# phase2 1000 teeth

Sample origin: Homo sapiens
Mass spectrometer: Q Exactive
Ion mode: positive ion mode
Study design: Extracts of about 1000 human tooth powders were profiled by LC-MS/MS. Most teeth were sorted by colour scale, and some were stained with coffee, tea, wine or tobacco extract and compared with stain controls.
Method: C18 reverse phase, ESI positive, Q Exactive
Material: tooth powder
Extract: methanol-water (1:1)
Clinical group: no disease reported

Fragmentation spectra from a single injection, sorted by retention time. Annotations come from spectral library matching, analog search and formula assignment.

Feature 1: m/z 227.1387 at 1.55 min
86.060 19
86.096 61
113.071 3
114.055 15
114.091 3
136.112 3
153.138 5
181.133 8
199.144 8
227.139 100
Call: Ion C11H19N2O3+, likely [M+H]+ of C11H18N2O3; structure open. Likely class: Carboxylic acids and derivatives.
Peak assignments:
- 86.060: C4H8NO+ loss of C7H11NO2
- 86.096: C5H12N+ loss of C6H7NO3
- 113.071: C5H9N2O+ loss of C6H10O2
- 114.055: C5H8NO2+ loss of C6H11NO
- 114.091: C6H12NO+ loss of C5H7NO2
- 136.112: C9H14N+ loss of C2H5NO3
- 153.138: C9H17N2+ loss of C2H2O3
- 181.133: C10H17N2O+ loss of CH2O2
- 199.144: C10H19N2O2+ loss of CO
- 227.139: C11H19N2O3+ precursor
Ranked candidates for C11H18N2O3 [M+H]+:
- 0.27 CC(C)CC1NC(=O)C2C(O)CCN2C1=O
- 0.12 cyclo(L-Leu-L-4-Hyp), CC(C)CC1NC(=O)C2CC(O)CN2C1=O
- 0.09 cyclo(2-Hydroxy-Pro-Leu), CC(C)CC1NC(=O)C2(O)CCCN2C1=O
- 0.06 CCC(C)C1NC(=O)C2C(O)CCN2C1=O
- 0.06 CC(C)CC1N=C(O)C2CCC(O)N2C1=O
- 0.40 none of these

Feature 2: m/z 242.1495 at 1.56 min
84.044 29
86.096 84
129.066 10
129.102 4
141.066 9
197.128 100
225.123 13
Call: Composition C11H20N3O3+; not identified further. Likely class: Carboxylic acids and derivatives.
Peak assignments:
- 84.044: C4H6NO+ loss of C7H14N2O2
- 86.096: C5H12N+ loss of C6H8N2O3
- 129.066: C5H9N2O2+ loss of C6H11NO
- 129.102: C6H13N2O+ loss of C5H7NO2
- 141.066: C6H9N2O2+ loss of C5H11NO
- 197.128: C10H17N2O2+ loss of CH3NO
- 225.123: C11H17N2O3+ loss of NH3

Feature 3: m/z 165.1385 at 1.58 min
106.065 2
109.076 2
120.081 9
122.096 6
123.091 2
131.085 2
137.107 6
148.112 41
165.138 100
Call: Ion C10H17N2+, likely [M+H]+ of C10H16N2; structure open.
Peak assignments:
- 106.065: C7H8N+ loss of C3H9N
- 109.076: C6H9N2+ loss of C4H8
- 120.081: C8H10N+ loss of C2H7N
- 122.096: C8H12N+ loss of C2H5N
- 123.091: C7H11N2+ loss of C3H6
- 137.107: C8H13N2+ loss of C2H4
- 148.112: C10H14N+ loss of NH3
- 165.138: C10H17N2+ precursor

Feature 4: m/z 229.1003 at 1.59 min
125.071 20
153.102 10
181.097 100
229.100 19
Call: Ion C10H17N2O2S+, likely [M+H]+ of C10H16N2O2S; structure open. Likely class: Carboxylic acids and derivatives.
Peak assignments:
- 125.071: C6H9N2O+ loss of C4H8OS
- 153.102: C8H13N2O+ loss of C2H4OS
- 181.097: C9H13N2O2+ loss of CH4S
- 229.100: C10H17N2O2S+ precursor
Ranked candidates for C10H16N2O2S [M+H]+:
- 0.47 cyclo(methionylpropyl), CSCCC1NC(=O)C2CCCN2C1=O
- 0.53 none of these

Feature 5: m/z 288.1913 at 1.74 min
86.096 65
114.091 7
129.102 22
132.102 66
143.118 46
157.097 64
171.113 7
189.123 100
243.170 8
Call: Ion C13H26N3O4+, likely [M+H]+ of C13H25N3O4; structure open. Likely class: Polypeptides.
Peak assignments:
- 86.096: C5H12N+
- 114.091: C6H12NO+ loss of C7H14N2O3
- 129.102: C6H13N2O+ loss of C7H13NO3
- 132.102: C6H14NO2+ loss of C7H12N2O2
- 143.118: C7H15N2O+ loss of C6H11NO3
- 157.097: C7H13N2O2+ loss of C6H13NO2
- 171.113: C8H15N2O2+ loss of C5H11NO2
- 189.123: C8H17N2O3+ loss of C5H9NO
- 243.170: C12H23N2O3+ loss of CH3NO
Ranked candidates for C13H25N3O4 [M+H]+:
- 0.23 Val-Gly-Leu, CC(C)CC(NC(=O)CNC(=O)C(N)C(C)C)C(=O)O
- 0.16 Val-Gly-Ile, CCC(C)C(NC(=O)CNC(=O)C(N)C(C)C)C(=O)O
- 0.61 none of these

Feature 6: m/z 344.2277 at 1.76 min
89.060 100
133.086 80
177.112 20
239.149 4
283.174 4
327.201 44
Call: Best structure, with high confidence: heptaethylene glycol, OCCOCCOCCOCCOCCOCCOCCO (C14H30O8, [M+NH4]+). Likely class: Organooxygen compounds.
Peak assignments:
- 89.060: C4H9O2+ (piece *CCOCCO)
- 133.086: C6H13O3+ (piece *CCOCCOCCO)
- 177.112: C8H17O4+ (piece *CCOCCOCCOCCO)
- 239.149: C10H23O6+ (piece *OCCOCCOCCOCCOCCO)
- 283.174: C12H27O7+ (piece *OCCOCCOCCOCCOCCOCCO)
- 327.201: C14H31O8+ loss of NH3
Ranked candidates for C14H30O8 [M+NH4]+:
- 0.96 heptaethylene glycol, OCCOCCOCCOCCOCCOCCOCCO
- 0.04 none of these

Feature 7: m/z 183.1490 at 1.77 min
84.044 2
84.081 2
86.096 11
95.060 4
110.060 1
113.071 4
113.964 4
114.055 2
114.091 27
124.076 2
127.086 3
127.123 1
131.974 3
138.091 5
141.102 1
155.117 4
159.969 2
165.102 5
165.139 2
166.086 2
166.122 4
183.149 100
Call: Composition C10H19N2O+; not identified further.
Peak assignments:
- 84.044: C4H6NO+ loss of C6H13N
- 84.081: C5H10N+ loss of C5H9NO
- 86.096: C5H12N+ loss of C5H7NO
- 95.060: C5H7N2+ loss of C5H12O
- 110.060: C6H8NO+ loss of C4H11N
- 113.071: C5H9N2O+ loss of C5H10
- 114.091: C6H12NO+ loss of C4H7N
- 124.076: C7H10NO+ loss of C3H9N
- 127.086: C6H11N2O+ loss of C4H8
- 127.123: C7H15N2+ loss of C3H4O
- 138.091: C8H12NO+ loss of C2H7N
- 141.102: C7H13N2O+ loss of C3H6
- 155.117: C8H15N2O+ loss of C2H4
- 165.139: C10H17N2+ loss of H2O
- 166.122: C10H16NO+ loss of NH3
- 183.149: C10H19N2O+ precursor

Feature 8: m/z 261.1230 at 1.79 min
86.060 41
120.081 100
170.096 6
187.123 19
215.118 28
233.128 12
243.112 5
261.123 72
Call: C14H16N2O3, [M+H]+: cyclo(-L-Phe-D-6-Hyp) or an isomer (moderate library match). O=C1C(Cc2ccccc2)NC(=O)C2(O)CCCN12.
Peak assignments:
- 86.060: C4H8NO+ loss of C10H9NO2
- 120.081: C8H10N+ loss of C6H7NO3
- 170.096: C12H12N+ loss of C2H5NO3
- 187.123: C12H15N2+ loss of C2H2O3
- 215.118: C13H15N2O+ loss of CH2O2
- 261.123: C14H17N2O3+ precursor

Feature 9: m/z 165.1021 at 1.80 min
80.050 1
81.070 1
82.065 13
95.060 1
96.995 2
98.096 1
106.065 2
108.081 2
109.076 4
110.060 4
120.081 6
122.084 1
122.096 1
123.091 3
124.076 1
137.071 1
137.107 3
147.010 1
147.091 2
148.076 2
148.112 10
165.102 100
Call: Composition C9H13N2O+; not identified further.
Peak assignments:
- 80.050: C5H6N+ loss of C4H7NO
- 81.070: C6H9+ loss of C3H4N2O
- 82.065: C5H8N+ loss of C4H5NO
- 95.060: C5H7N2+ loss of C4H6O
- 98.096: C6H12N+ loss of C3HNO
- 106.065: C7H8N+ loss of C2H5NO
- 108.081: C7H10N+ loss of C2H3NO
- 109.076: C6H9N2+ loss of C3H4O
- 110.060: C6H8NO+ loss of C3H5N
- 120.081: C8H10N+ loss of CH3NO
- 122.096: C8H12N+ loss of HNCO
- 123.091: C7H11N2+ loss of C2H2O
- 124.076: C7H10NO+ loss of C2H3N
- 137.071: C7H9N2O+ loss of C2H4
- 137.107: C8H13N2+ loss of CO
- 147.091: C9H11N2+ loss of H2O
- 148.076: C9H10NO+ loss of NH3
- 165.102: C9H13N2O+ precursor

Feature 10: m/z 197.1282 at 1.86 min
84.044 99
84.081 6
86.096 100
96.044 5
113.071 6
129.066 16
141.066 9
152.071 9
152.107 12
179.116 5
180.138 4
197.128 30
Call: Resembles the [M+H]+ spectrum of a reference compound (C=CC=CC(=O)NCCCCCN, m/z 183.1492); the precursor differs by +O -H2. Formula C10H16N2O2, [M+H]+. Likely change: CH2 oxidized to a carbonyl. The scaffold is a hypothesis.
Peak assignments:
- 84.044: C4H6NO+ loss of C6H11NO
- 84.081: C5H10N+ loss of C5H7NO2
- 86.096: C5H12N+ loss of C5H5NO2
- 96.044: C5H6NO+ loss of C5H11NO
- 113.071: C5H9N2O+ loss of C5H8O
- 141.066: C6H9N2O2+ loss of C4H8
- 152.071: C8H10NO2+ loss of C2H7N
- 152.107: C9H14NO+ loss of CH3NO
- 197.128: C10H17N2O2+ precursor

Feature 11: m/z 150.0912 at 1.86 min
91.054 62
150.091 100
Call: Composition C9H12NO+; not identified further.
Peak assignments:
- 91.054: C7H7+ loss of C2H5NO
- 150.091: C9H12NO+ precursor

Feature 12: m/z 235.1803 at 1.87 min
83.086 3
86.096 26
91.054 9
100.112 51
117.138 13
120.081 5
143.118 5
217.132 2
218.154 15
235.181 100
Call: Ion C14H23N2O+, likely [M+H]+ of C14H22N2O; structure open. Likely class: Benzene and substituted derivatives.
Peak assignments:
- 83.086: C6H11+ loss of C8H12N2O
- 86.096: C5H12N+ loss of C9H11NO
- 91.054: C7H7+ loss of C7H16N2O
- 100.112: C6H14N+ loss of C8H9NO
- 117.138: C6H17N2+ loss of C8H6O
- 120.081: C8H10N+ loss of C6H13NO
- 143.118: C7H15N2O+ loss of C7H8
- 218.154: C14H20NO+ loss of NH3
- 235.181: C14H23N2O+ precursor
Ranked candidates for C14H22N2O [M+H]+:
- 0.14 CNCCCCCNC(=O)Cc1ccccc1 (in silico)
- 0.86 none of these
